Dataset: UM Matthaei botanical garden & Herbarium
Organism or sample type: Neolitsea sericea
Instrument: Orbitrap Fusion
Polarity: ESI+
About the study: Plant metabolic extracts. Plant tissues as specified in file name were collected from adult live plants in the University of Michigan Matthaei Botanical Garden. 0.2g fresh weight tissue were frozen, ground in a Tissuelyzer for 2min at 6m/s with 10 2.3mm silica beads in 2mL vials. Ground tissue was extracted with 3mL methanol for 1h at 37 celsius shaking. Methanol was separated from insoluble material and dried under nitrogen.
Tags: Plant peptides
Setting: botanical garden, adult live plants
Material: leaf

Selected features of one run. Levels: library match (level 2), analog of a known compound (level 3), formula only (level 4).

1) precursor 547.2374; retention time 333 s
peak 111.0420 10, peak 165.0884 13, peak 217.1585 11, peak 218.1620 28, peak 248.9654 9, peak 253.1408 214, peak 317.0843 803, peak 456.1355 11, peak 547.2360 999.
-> Likely formula C23H40O13 ([M+Na]+, ion C23H40NaO13+). This ion alone may not settle the call.
Peak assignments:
- 253.1408 C12H22NaO4+
- 317.0843 C11H18NaO9+
- 547.2360 C23H40NaO13+ (precursor)

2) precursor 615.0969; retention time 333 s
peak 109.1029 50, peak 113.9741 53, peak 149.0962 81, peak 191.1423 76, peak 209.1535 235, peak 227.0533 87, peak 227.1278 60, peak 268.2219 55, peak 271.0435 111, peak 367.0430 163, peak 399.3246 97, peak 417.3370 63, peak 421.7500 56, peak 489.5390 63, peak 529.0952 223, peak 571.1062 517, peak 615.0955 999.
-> Likely formula C26H24O16 ([M+Na]+, ion C26H24NaO16+).
Peak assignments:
- 149.0962 C10H13O+
- 227.0533 C8H12NaO6+
- 271.0435 C9H12NaO8+
- 367.0430 C17H12NaO8+
- 529.0952 C23H22NaO13+ (loss of C3H2O3)
- 571.1062 C25H24NaO14+ (loss of CO2)
- 615.0955 C26H24NaO16+ (precursor)

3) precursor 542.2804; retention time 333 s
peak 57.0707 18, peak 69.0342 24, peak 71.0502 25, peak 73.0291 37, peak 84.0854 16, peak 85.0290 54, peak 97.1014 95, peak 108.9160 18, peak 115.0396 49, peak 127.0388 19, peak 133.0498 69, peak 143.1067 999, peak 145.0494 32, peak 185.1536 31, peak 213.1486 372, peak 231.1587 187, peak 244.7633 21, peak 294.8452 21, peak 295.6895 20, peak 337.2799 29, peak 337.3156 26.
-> Likely formula C23H40O13 ([M+NH4]+, ion C23H44NO13+).
Peak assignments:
- 85.0290 C4H5O2+
- 97.1014 C7H13+
- 115.0396 C5H7O3+
- 133.0498 C5H9O4+
- 143.1067 C8H15O2+
- 213.1486 C12H21O3+
- 231.1587 C12H23O4+

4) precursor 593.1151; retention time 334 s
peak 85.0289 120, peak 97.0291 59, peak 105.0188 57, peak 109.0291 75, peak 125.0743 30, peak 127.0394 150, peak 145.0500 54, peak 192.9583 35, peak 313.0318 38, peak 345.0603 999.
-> Likely formula C26H24O16 ([M+H]+, ion C26H25O16+).
Peak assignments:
- 85.0289 C4H5O2+
- 97.0291 C5H5O2+
- 105.0188 C3H5O4+
- 109.0291 C6H5O2+
- 127.0394 C6H7O3+
- 145.0500 C6H9O4+
- 345.0603 C17H13O8+

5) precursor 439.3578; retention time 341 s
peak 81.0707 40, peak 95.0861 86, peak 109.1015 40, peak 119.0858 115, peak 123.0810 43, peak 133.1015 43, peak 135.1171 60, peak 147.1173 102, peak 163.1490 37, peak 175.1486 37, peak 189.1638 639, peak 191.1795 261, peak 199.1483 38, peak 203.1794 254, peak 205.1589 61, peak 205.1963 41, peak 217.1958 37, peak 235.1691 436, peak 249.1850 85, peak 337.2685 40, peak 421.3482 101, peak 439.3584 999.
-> The ion is C30H47O2+. Class: Prenol lipids.
Peak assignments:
- 81.0707 C6H9+
- 95.0861 C7H11+
- 109.1015 C8H13+
- 119.0858 C9H11+
- 123.0810 C8H11O+
- 133.1015 C10H13+
- 135.1171 C10H15+
- 147.1173 C11H15+
- 163.1490 C12H19+
- 175.1486 C13H19+
- 189.1638 C14H21+
- 191.1795 C14H23+
- 199.1483 C15H19+
- 203.1794 C15H23+
- 205.1589 C14H21O+
- 217.1958 C16H25+
- 235.1691 C15H23O2+
- 249.1850 C16H25O2+
- 439.3584 C30H47O2+ (precursor)

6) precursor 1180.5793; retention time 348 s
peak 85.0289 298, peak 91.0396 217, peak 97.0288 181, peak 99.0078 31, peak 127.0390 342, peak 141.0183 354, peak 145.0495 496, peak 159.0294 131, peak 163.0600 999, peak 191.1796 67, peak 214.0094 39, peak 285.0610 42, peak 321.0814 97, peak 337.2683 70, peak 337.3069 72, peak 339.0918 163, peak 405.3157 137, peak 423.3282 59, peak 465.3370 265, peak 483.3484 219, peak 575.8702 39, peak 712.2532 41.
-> Likely formula C55H86O26 ([M+NH4]+, ion C55H90NO26+). Class: Organooxygen compounds.
Peak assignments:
- 85.0289 C4H5O2+
- 91.0396 C3H7O3+
- 97.0288 C5H5O2+
- 127.0390 C6H7O3+
- 141.0183 C6H5O4+
- 145.0495 C6H9O4+
- 159.0294 C6H7O5+
- 163.0600 C6H11O5+
- 191.1796 C14H23+
- 285.0610 C12H13O8+
- 321.0814 C12H17O10+
- 339.0918 C12H19O11+
- 405.3157 C29H41O+
- 465.3370 C31H45O3+
- 483.3484 C31H47O4+
- 712.2532 C25H46NO22+

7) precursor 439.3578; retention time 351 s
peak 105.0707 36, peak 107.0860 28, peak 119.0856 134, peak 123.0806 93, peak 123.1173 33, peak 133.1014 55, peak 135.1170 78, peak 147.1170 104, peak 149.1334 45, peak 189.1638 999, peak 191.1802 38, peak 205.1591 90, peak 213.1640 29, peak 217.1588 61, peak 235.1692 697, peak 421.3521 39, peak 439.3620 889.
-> No confident match or formula.

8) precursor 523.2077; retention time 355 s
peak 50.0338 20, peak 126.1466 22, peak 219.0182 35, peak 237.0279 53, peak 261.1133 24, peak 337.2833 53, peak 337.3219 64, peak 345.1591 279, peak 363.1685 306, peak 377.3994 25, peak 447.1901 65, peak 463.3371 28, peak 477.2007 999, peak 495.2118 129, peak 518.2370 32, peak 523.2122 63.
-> Unknown.

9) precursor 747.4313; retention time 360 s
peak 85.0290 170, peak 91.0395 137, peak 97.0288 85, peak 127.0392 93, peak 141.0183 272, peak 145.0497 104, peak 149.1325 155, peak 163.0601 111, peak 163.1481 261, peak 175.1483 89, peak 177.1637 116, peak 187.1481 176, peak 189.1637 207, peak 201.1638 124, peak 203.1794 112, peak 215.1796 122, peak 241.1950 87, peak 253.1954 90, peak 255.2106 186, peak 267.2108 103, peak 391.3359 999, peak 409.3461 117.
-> The ion is C41H63O12+.
Peak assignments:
- 85.0290 C4H5O2+
- 91.0395 C3H7O3+
- 97.0288 C5H5O2+
- 127.0392 C6H7O3+
- 141.0183 C6H5O4+
- 145.0497 C6H9O4+
- 149.1325 C11H17+
- 163.0601 C6H11O5+
- 163.1481 C12H19+
- 175.1483 C13H19+
- 177.1637 C13H21+
- 187.1481 C14H19+
- 189.1637 C14H21+
- 201.1638 C15H21+
- 203.1794 C15H23+
- 215.1796 C16H23+
- 241.1950 C18H25+
- 253.1954 C19H25+
- 255.2106 C19H27+
- 267.2108 C20H27+
- 391.3359 C29H43+
- 409.3461 C29H45O+

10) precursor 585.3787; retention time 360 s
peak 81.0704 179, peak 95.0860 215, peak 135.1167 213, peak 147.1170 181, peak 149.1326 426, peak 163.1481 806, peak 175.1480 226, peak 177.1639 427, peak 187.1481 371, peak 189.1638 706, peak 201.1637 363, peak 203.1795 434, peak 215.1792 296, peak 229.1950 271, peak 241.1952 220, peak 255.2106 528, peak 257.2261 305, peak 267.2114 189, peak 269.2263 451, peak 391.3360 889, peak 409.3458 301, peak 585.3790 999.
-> The ion is C35H53O7+.
Peak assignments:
- 81.0704 C6H9+
- 95.0860 C7H11+
- 135.1167 C10H15+
- 147.1170 C11H15+
- 149.1326 C11H17+
- 163.1481 C12H19+
- 175.1480 C13H19+
- 177.1639 C13H21+
- 187.1481 C14H19+
- 189.1638 C14H21+
- 201.1637 C15H21+
- 203.1795 C15H23+
- 215.1792 C16H23+
- 229.1950 C17H25+
- 241.1952 C18H25+
- 255.2106 C19H27+
- 257.2261 C19H29+
- 267.2114 C20H27+
- 269.2263 C20H29+
- 391.3360 C29H43+
- 409.3458 C29H45O+
- 585.3790 C35H53O7+ (precursor)

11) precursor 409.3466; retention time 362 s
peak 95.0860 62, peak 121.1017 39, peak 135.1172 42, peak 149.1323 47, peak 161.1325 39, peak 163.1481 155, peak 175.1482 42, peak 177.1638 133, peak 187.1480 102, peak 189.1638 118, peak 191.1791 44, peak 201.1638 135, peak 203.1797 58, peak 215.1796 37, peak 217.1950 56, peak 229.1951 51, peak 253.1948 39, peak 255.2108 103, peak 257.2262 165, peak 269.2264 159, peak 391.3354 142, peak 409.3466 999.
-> The ion is C29H45O+.
Peak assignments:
- 95.0860 C7H11+
- 121.1017 C9H13+
- 135.1172 C10H15+
- 149.1323 C11H17+
- 161.1325 C12H17+
- 163.1481 C12H19+
- 175.1482 C13H19+
- 177.1638 C13H21+
- 187.1480 C14H19+
- 189.1638 C14H21+
- 191.1791 C14H23+
- 201.1638 C15H21+
- 203.1797 C15H23+
- 215.1796 C16H23+
- 217.1950 C16H25+
- 229.1951 C17H25+
- 253.1948 C19H25+
- 255.2108 C19H27+
- 257.2262 C19H29+
- 269.2264 C20H29+
- 391.3354 C29H43+ (loss of H2O)
- 409.3466 C29H45O+ (precursor)

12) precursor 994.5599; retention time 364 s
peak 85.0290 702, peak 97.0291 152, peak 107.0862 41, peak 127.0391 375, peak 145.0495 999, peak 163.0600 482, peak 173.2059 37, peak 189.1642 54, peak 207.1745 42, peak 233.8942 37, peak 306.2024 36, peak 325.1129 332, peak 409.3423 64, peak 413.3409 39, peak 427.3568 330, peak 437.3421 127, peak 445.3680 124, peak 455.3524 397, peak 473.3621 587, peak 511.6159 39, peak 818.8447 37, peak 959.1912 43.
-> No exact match. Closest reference: Mogroside III-A1, CC(CCC(OC1OC(COC2OC(CO)C(O)C(O)C2O)C(O)C(O)C1OC1OC(CO)C(O)C(O)C1O)C(C)(C)O)C1CCC2(C)C3CC=C4C(CCC(O)C4(C)C)C3(C)C(O)CC12C ([M+NH4]+ 980.5789), shifted by +13.9793 (+O -H2). Ion C48H84NO20+, neutral C48H80O20. The scaffold is a hypothesis.
Peak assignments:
- 85.0290 C4H5O2+
- 97.0291 C5H5O2+
- 127.0391 C6H7O3+
- 145.0495 C6H9O4+
- 163.0600 C6H11O5+
- 325.1129 C12H21O10+
- 437.3421 C30H45O2+
- 455.3524 C30H47O3+
- 473.3621 C30H49O4+

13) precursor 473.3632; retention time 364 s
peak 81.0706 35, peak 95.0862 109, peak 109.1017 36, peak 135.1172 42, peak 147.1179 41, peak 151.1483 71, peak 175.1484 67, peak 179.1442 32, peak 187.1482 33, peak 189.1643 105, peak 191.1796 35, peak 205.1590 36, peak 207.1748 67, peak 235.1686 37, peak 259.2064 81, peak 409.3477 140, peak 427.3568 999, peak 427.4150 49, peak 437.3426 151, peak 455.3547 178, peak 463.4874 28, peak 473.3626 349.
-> Level 3: C30H48O4 | [M+H]+ | Hederagenin or isomer | CC1(C)CCC2(C(=O)O)CCC3(C)C(=CCC4C5(C)CCC(O)C(C)(CO)C5CCC43C)C2C1. (Prenol lipids) May be an in-source fragment of 12.
Peak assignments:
- 81.0706 C6H9+
- 95.0862 C7H11+
- 109.1017 C8H13+
- 135.1172 C10H15+
- 147.1179 C11H15+
- 175.1484 C13H19+
- 187.1482 C14H19+
- 189.1643 C14H21+
- 191.1796 C14H23+
- 205.1590 C14H21O+
- 207.1748 C14H23O+
- 409.3477 C29H45O+ (loss of CH2O2 + H2O)
- 427.3568 C29H47O2+ (loss of CH2O2)
- 437.3426 C30H45O2+ (loss of 2 H2O)
- 473.3626 C30H49O4+ (precursor)

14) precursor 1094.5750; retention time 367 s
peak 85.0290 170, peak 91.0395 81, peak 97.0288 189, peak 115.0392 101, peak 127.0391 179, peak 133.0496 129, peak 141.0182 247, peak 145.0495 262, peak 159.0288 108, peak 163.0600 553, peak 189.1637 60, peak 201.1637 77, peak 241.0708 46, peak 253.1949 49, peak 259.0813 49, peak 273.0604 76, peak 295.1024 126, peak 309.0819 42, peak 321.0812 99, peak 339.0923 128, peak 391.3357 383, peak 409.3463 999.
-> Likely formula C52H84O23 ([M+NH4]+, ion C52H88NO23+). Class: Prenol lipids.
Peak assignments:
- 85.0290 C4H5O2+
- 91.0395 C3H7O3+
- 97.0288 C5H5O2+
- 115.0392 C5H7O3+
- 127.0391 C6H7O3+
- 133.0496 C5H9O4+
- 141.0182 C6H5O4+
- 145.0495 C6H9O4+
- 159.0288 C6H7O5+
- 163.0600 C6H11O5+
- 189.1637 C14H21+
- 201.1637 C15H21+
- 241.0708 C11H13O6+
- 253.1949 C19H25+
- 259.0813 C11H15O7+
- 273.0604 C11H13O8+
- 295.1024 C11H19O9+
- 309.0819 C11H17O10+
- 321.0812 C12H17O10+
- 339.0923 C12H19O11+
- 391.3357 C29H43+
- 409.3463 C29H45O+

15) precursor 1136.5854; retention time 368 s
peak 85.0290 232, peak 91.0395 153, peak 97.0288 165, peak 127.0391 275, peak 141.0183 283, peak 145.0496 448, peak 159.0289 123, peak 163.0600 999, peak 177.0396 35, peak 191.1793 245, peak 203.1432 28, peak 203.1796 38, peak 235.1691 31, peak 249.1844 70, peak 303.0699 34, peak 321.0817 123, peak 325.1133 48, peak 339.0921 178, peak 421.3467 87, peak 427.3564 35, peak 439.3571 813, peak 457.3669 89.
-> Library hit: CC1(C)CCC2(C(=O)OC3OC(CO)C(O)C(O)C3O)CCC3(C)C(=CCC4C5(C)CCC(OC6OC(C(=O)O)C(OC7OC(CO)C(O)C(O)C7O)C(OC7OC(CO)C(O)C(O)C7O)C6O)C(C)(C)C5CCC43C)C2C1; C54H86O24; [M+NH4]+. A positional isomer or stereoisomer could give the same spectrum. Class: Prenol lipids.
Peak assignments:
- 85.0290 C4H5O2+
- 97.0288 C5H5O2+
- 127.0391 C6H7O3+
- 141.0183 C6H5O4+
- 145.0496 C6H9O4+
- 159.0289 C6H7O5+
- 163.0600 C6H11O5+
- 191.1793 C14H23+
- 321.0817 C12H17O10+
- 325.1133 C12H21O10+
- 339.0921 C12H19O11+
- 439.3571 C30H47O2+

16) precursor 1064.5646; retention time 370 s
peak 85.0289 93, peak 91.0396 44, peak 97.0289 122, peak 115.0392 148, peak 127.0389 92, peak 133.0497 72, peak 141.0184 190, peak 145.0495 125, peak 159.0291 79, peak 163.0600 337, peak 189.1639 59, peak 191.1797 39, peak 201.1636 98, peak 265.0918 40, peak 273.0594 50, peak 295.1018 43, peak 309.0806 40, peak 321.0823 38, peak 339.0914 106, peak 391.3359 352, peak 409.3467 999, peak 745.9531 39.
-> Likely formula C51H82O22 ([M+NH4]+, ion C51H86NO22+).
Peak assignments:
- 85.0289 C4H5O2+
- 91.0396 C3H7O3+
- 97.0289 C5H5O2+
- 115.0392 C5H7O3+
- 127.0389 C6H7O3+
- 133.0497 C5H9O4+
- 141.0184 C6H5O4+
- 145.0495 C6H9O4+
- 159.0291 C6H7O5+
- 163.0600 C6H11O5+
- 189.1639 C14H21+
- 201.1636 C15H21+
- 295.1018 C11H19O9+
- 339.0914 C12H19O11+
- 391.3359 C29H43+
- 409.3467 C29H45O+

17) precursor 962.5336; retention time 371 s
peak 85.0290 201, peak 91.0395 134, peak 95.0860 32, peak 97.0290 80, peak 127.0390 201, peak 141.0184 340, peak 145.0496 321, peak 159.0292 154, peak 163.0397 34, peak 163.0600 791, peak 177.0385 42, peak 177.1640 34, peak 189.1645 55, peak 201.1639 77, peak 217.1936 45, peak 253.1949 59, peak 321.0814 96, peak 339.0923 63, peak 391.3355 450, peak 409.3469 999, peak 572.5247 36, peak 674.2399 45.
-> Likely formula C47H76O19 ([M+NH4]+, ion C47H80NO19+).
Peak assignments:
- 85.0290 C4H5O2+
- 91.0395 C3H7O3+
- 97.0290 C5H5O2+
- 127.0390 C6H7O3+
- 141.0184 C6H5O4+
- 145.0496 C6H9O4+
- 159.0292 C6H7O5+
- 163.0600 C6H11O5+
- 189.1645 C14H21+
- 201.1639 C15H21+
- 253.1949 C19H25+
- 321.0814 C12H17O10+
- 339.0923 C12H19O11+
- 391.3355 C29H43+
- 409.3469 C29H45O+

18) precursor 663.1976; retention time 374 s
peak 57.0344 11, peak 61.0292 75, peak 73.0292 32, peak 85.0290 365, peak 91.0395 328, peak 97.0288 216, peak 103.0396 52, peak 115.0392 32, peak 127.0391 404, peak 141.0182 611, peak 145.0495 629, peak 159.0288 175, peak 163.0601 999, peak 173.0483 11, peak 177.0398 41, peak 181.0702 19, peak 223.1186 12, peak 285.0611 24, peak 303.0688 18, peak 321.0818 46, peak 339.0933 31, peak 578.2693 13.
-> The ion is C24H39O21+. Class: Organooxygen compounds.
Peak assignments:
- 61.0292 C2H5O2+
- 85.0290 C4H5O2+
- 91.0395 C3H7O3+
- 97.0288 C5H5O2+
- 103.0396 C4H7O3+
- 127.0391 C6H7O3+
- 141.0182 C6H5O4+
- 145.0495 C6H9O4+
- 159.0288 C6H7O5+
- 163.0601 C6H11O5+
- 177.0398 C6H9O6+
- 321.0818 C12H17O10+

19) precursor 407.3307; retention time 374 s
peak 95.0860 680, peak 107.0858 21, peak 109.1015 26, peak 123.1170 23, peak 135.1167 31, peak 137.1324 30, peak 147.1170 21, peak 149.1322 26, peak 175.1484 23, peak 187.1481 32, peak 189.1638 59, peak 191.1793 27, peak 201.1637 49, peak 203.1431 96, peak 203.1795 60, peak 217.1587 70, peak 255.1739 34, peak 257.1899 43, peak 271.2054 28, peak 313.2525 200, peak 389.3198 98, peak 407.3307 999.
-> The ion is C29H43O+. Possibly formed in the source.
Peak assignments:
- 95.0860 C7H11+
- 135.1167 C10H15+
- 137.1324 C10H17+
- 187.1481 C14H19+
- 189.1638 C14H21+
- 201.1637 C15H21+
- 203.1431 C14H19O+
- 203.1795 C15H23+
- 217.1587 C15H21O+
- 255.1739 C18H23O+
- 257.1899 C18H25O+
- 271.2054 C19H27O+
- 313.2525 C22H33O+ (loss of C7H10)
- 389.3198 C29H41+ (loss of H2O)
- 407.3307 C29H43O+ (precursor)

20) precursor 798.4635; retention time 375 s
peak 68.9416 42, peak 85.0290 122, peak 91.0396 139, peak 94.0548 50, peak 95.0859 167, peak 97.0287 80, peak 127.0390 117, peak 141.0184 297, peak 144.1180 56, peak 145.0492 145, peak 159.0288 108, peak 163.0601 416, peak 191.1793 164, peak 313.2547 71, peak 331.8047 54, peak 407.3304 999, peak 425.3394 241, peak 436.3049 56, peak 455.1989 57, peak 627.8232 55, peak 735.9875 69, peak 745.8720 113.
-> Likely formula C41H64O14 ([M+NH4]+, ion C41H68NO14+).
Peak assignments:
- 85.0290 C4H5O2+
- 91.0396 C3H7O3+
- 95.0859 C7H11+
- 97.0287 C5H5O2+
- 127.0390 C6H7O3+
- 141.0184 C6H5O4+
- 145.0492 C6H9O4+
- 159.0288 C6H7O5+
- 163.0601 C6H11O5+
- 191.1793 C14H23+
- 407.3304 C29H43O+
- 436.3049 C25H42NO5+

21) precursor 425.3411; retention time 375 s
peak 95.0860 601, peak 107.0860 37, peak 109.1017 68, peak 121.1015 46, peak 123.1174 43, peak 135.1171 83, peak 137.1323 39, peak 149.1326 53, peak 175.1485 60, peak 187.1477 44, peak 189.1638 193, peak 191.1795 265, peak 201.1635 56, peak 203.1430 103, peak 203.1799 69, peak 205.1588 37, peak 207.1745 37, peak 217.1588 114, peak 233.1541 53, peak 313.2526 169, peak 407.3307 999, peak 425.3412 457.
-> The ion is C29H45O2+. Possibly formed in the source. Possibly an in-source product of 20.
Peak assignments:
- 95.0860 C7H11+
- 109.1017 C8H13+
- 121.1015 C9H13+
- 123.1174 C9H15+
- 135.1171 C10H15+
- 149.1326 C11H17+
- 175.1485 C13H19+
- 187.1477 C14H19+
- 189.1638 C14H21+
- 191.1795 C14H23+
- 201.1635 C15H21+
- 203.1430 C14H19O+
- 203.1799 C15H23+
- 217.1588 C15H21O+
- 233.1541 C15H21O2+
- 313.2526 C22H33O+
- 407.3307 C29H43O+ (loss of H2O)
- 425.3412 C29H45O2+ (precursor)

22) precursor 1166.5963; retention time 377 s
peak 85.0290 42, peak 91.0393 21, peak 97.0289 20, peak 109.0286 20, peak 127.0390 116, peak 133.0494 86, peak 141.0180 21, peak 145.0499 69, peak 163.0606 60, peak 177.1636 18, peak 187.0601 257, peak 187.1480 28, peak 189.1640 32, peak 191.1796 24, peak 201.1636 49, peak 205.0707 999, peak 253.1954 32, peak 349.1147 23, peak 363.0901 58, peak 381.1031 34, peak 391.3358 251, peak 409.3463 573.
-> Likely formula C55H88O25 ([M+NH4]+, ion C55H92NO25+). Class: Prenol lipids.
Peak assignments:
- 85.0290 C4H5O2+
- 127.0390 C6H7O3+
- 133.0494 C5H9O4+
- 145.0499 C6H9O4+
- 163.0606 C6H11O5+
- 187.0601 C8H11O5+
- 201.1636 C15H21+
- 205.0707 C8H13O6+
- 391.3358 C29H43+
- 409.3463 C29H45O+

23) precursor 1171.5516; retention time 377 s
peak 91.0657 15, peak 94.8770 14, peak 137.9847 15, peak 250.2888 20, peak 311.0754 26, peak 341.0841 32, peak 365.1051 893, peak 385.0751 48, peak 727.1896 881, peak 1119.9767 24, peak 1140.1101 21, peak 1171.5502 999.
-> Likely formula C55H88O25 ([M+Na]+, ion C55H88NaO25+). Class: Prenol lipids. This ion alone may not settle the call.
Peak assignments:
- 365.1051 C12H22NaO11+
- 385.0751 C14H18NaO11+
- 727.1896 C26H40NaO22+
- 1171.5502 C55H88NaO25+ (precursor)

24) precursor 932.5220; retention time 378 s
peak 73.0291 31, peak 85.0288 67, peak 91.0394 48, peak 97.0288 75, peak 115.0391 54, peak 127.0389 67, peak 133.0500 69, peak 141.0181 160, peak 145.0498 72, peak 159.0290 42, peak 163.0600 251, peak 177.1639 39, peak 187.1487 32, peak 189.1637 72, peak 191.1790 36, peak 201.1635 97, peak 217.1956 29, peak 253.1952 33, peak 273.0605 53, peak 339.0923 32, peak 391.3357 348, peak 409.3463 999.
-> Likely formula C46H74O18 ([M+NH4]+, ion C46H78NO18+). Class: Prenol lipids.
Peak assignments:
- 85.0288 C4H5O2+
- 91.0394 C3H7O3+
- 97.0288 C5H5O2+
- 115.0391 C5H7O3+
- 127.0389 C6H7O3+
- 133.0500 C5H9O4+
- 141.0181 C6H5O4+
- 145.0498 C6H9O4+
- 159.0290 C6H7O5+
- 163.0600 C6H11O5+
- 189.1637 C14H21+
- 201.1635 C15H21+
- 273.0605 C11H13O8+
- 391.3357 C29H43+
- 409.3463 C29H45O+

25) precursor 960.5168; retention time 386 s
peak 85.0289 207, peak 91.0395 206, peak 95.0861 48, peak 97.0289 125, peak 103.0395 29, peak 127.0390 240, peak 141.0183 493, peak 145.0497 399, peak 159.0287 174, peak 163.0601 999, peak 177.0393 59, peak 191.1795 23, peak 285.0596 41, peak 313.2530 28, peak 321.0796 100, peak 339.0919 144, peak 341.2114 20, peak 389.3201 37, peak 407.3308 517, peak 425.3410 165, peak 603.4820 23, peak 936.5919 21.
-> Likely formula C47H74O19 ([M+NH4]+, ion C47H78NO19+).
Peak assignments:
- 85.0289 C4H5O2+
- 91.0395 C3H7O3+
- 95.0861 C7H11+
- 97.0289 C5H5O2+
- 127.0390 C6H7O3+
- 141.0183 C6H5O4+
- 145.0497 C6H9O4+
- 159.0287 C6H7O5+
- 163.0601 C6H11O5+
- 177.0393 C6H9O6+
- 339.0919 C12H19O11+
- 407.3308 C29H43O+
- 425.3410 C29H45O2+
